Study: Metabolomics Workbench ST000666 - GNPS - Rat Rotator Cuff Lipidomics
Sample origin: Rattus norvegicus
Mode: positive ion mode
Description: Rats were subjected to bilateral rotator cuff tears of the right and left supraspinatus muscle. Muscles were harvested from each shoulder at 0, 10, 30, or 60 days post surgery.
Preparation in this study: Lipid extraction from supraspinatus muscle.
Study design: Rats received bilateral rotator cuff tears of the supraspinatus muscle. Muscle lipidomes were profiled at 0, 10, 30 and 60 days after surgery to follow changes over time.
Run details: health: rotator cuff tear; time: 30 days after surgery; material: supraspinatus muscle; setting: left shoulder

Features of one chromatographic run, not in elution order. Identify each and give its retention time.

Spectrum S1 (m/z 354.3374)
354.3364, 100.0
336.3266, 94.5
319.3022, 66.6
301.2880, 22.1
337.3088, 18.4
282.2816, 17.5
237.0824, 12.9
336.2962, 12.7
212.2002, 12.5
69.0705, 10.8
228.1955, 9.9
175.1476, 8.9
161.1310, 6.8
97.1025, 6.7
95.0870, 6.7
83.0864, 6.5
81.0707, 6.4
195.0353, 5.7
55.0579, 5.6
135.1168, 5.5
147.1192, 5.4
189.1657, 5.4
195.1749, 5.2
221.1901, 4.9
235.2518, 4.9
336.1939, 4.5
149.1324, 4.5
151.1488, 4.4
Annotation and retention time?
The ion is C22H44NO2+. (p = 1.00). Retention 163 s.
Peak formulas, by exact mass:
  69.0705 C5H9+
  81.0707 C6H9+
  83.0864 C6H11+
  135.1168 C10H15+
  149.1324 C11H17+
  151.1488 C11H19+
  175.1476 C13H19+
  195.1749 C13H23O+
  212.2002 C13H26NO+
  228.1955 C13H26NO2+
  301.2880 C22H37+ (loss of 2 H2O + NH3)
  336.3266 C22H42NO+ (loss of H2O)
  337.3088 C22H41O2+ (loss of NH3)
  354.3364 C22H44NO2+ (precursor)

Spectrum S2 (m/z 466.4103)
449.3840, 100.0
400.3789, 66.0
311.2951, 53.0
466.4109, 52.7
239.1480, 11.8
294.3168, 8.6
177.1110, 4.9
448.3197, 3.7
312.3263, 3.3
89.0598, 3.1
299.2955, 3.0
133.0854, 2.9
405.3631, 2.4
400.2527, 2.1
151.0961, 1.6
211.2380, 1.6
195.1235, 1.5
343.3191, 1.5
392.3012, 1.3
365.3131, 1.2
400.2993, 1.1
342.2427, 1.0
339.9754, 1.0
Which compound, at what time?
The ion is C25H56NO6+. Class: Organooxygen compounds. (p = 0.99). Retention 186 s.
Peak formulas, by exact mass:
  239.1480 C10H23O6+
  400.3789 C24H50NO3+ (loss of CH6O3)
  449.3840 C25H53O6+ (loss of NH3)
  466.4109 C25H56NO6+ (precursor)

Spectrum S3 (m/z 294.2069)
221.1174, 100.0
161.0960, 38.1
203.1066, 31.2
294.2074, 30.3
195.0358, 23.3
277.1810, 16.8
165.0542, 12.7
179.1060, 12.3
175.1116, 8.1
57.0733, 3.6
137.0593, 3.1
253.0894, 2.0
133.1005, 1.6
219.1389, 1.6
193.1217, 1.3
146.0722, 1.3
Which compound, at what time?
The ion is C17H28NO3+. Class: Benzene and substituted derivatives. (p = 1.00). Retention 57 s.
Peak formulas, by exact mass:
  161.0960 C11H13O+
  165.0542 C9H9O3+
  175.1116 C12H15O+
  179.1060 C11H15O2+
  221.1174 C13H17O3+ (loss of C4H11N)
  277.1810 C17H25O3+ (loss of NH3)
  294.2074 C17H28NO3+ (precursor)

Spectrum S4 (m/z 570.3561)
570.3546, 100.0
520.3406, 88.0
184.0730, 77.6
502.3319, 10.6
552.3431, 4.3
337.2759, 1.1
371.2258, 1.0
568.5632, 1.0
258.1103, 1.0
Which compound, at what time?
The ion is C30H53NO7P+. Class: Glycerophospholipids. (p = 0.99). Retention 83 s.
Peak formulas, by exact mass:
  184.0730 C5H15NO4P+
  502.3319 C26H49NO6P+ (loss of C4H4O)
  520.3406 C26H51NO7P+ (loss of C4H2)
  552.3431 C30H51NO6P+ (loss of H2O)
  570.3546 C30H53NO7P+ (precursor)

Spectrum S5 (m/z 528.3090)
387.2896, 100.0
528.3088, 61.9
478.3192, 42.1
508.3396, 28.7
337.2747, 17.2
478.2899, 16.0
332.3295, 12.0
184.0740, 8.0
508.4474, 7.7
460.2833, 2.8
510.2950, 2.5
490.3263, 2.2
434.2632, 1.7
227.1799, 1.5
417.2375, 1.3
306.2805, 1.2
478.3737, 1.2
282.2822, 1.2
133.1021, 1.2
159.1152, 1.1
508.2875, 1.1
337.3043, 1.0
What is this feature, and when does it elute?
The ion is C27H47NO7P+. Class: Glycerophospholipids. (p = 0.92). Retention 85 s.
Peak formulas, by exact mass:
  184.0740 C5H15NO4P+
  332.3295 C23H42N+
  337.2747 C21H37O3+
  387.2896 C25H39O3+
  528.3088 C27H47NO7P+ (precursor)

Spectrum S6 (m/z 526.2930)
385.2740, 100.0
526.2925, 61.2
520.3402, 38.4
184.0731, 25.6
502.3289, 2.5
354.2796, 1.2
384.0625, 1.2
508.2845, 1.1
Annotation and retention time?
The ion is C27H45NO7P+. Class: Glycerophospholipids. (p = 1.00). Retention 73 s.
Peak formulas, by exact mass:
  184.0731 C5H15NO4P+
  385.2740 C25H37O3+
  526.2925 C27H45NO7P+ (precursor)

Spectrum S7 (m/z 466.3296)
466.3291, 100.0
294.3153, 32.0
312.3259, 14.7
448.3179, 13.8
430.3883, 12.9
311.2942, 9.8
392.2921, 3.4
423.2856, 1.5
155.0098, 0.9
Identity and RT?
C23H49NO6P+; most likely C23H48NO6P as [M+H]+. No structure assigned. Class: Glycerophospholipids. (p = 0.95). Retention 171 s.
Peak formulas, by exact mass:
  294.3153 C20H40N+
  311.2942 C20H39O2+
  312.3259 C20H42NO+
  392.2921 C20H43NO4P+ (loss of C3H6O2)
  423.2856 C21H44O6P+ (loss of C2H5N)
  448.3179 C23H47NO5P+ (loss of H2O)
  466.3291 C23H49NO6P+ (precursor)

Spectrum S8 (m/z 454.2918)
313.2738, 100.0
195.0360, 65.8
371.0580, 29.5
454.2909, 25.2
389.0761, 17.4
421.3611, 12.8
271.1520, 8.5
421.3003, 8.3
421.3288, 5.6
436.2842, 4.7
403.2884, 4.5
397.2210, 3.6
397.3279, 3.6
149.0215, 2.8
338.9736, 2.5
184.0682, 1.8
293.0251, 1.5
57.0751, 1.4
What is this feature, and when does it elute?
LPE 16:0, C21H44NO7P, [M+H]+; lysophosphatidylethanolamine by its class-specific fragments. Retention 95 s.
Peak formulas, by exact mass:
  313.2738 C19H37O3+
  436.2842 C21H43NO6P+ (loss of H2O)
  454.2909 C21H45NO7P+ (precursor)

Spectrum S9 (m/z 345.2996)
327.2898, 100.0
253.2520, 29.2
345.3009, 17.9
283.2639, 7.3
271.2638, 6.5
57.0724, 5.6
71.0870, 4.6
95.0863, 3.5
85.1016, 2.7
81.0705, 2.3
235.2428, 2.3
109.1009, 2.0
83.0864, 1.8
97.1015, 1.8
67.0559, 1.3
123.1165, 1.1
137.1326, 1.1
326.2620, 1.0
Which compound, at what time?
The ion is C20H41O4+. Class: Glycerolipids. (p = 1.00). Retention 188 s.
Peak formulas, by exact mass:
  253.2520 C17H33O+ (loss of C3H8O3)
  271.2638 C17H35O2+ (loss of C3H6O2)
  283.2639 C18H35O2+ (loss of C2H6O2)
  327.2898 C20H39O3+ (loss of H2O)
  345.3009 C20H41O4+ (precursor)

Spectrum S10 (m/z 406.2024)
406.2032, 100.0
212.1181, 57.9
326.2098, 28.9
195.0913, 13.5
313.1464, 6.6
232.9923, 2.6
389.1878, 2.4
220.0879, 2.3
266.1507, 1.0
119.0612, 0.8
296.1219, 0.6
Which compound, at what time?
The ion is C26H24N5+. Class: Benzene and substituted derivatives. (p = 0.91). Retention 35 s.
Peak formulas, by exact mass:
  195.0913 C13H11N2+
  212.1181 C13H14N3+
  220.0879 C14H10N3+
  313.1464 C20H17N4+ (loss of C6H7N)
  406.2032 C26H24N5+ (precursor)

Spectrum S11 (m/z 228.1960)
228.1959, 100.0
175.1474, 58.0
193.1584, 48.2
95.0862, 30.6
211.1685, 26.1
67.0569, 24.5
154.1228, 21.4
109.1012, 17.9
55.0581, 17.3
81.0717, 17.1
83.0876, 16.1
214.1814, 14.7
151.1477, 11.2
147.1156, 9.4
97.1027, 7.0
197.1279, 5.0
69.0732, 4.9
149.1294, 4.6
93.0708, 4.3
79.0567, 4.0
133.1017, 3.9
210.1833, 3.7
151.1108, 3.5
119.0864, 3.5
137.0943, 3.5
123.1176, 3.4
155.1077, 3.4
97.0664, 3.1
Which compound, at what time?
The ion is C13H26NO2+. Class: Fatty Acyls. (p = 1.00). Retention 34 s.
Peak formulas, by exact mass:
  93.0708 C7H9+
  95.0862 C7H11+
  109.1012 C8H13+
  119.0864 C9H11+
  123.1176 C9H15+
  133.1017 C10H13+ (loss of C3H13NO2)
  151.1477 C11H19+ (loss of C2H7NO2)
  154.1228 C9H16NO+ (loss of C4H10O)
  155.1077 C9H15O2+ (loss of C4H11N)
  175.1474 C13H19+ (loss of 2 H2O + NH3)
  193.1584 C13H21O+ (loss of H2O + NH3)
  211.1685 C13H23O2+ (loss of NH3)
  214.1814 C12H24NO2+ (loss of CH2)
  228.1959 C13H26NO2+ (precursor)

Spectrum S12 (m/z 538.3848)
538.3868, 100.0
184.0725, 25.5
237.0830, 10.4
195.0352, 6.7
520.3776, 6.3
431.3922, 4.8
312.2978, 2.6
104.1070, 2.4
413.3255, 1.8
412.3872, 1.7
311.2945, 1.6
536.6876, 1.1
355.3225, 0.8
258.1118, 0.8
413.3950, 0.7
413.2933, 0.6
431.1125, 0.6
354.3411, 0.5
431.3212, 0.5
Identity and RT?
LPC 19:0, C27H56NO7P, [M+H]+; lysophosphatidylcholine by its class-specific fragments. The spectrum gives chain length, not branching or attachment site. Retention 164 s.
Peak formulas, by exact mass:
  104.1070 C5H14NO+
  184.0725 C5H15NO4P+
  311.2945 C20H39O2+
  520.3776 C27H55NO6P+ (loss of H2O)
  538.3868 C27H57NO7P+ (precursor)

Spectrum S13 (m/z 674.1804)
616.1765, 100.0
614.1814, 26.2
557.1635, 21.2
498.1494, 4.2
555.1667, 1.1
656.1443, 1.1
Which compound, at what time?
Ion C23H37N3O18P+; neutral C23H36N3O18P, RDBE 8; structure open. Retention 43 s.
Peak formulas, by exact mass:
  498.1494 C17H29N3O12P+
  557.1635 C21H34O15P+
  616.1765 C21H35N3O16P+ (loss of C2H2O2)

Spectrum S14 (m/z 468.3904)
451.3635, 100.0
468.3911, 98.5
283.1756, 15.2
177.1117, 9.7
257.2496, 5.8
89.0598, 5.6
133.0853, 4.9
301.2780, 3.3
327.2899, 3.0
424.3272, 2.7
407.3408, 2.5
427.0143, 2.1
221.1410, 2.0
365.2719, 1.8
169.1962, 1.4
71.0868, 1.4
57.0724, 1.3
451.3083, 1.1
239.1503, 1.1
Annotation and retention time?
C24H54NO7+; most likely C24H50O7 as [M+NH4]+. No structure assigned. Class: Organooxygen compounds. (p = 0.91). Retention 107 s.
Peak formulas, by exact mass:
  283.1756 C12H27O7+
  451.3635 C24H51O7+ (loss of NH3)
  468.3911 C24H54NO7+ (precursor)
Ranked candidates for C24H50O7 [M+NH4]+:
  Hexaethylene glycol monododecyl ether, CCCCCCCCCCCCOCCOCCOCCOCCOCCOCCO: 0.45
  CCCCCCCCCCC(C)OCCOCCOCCOCCOCCOCCO (in silico): 0.04
  CCCCCCCC(CCCC)OCCOCCOCCOCCOCCOCCO: 0.03
  something else: 0.48
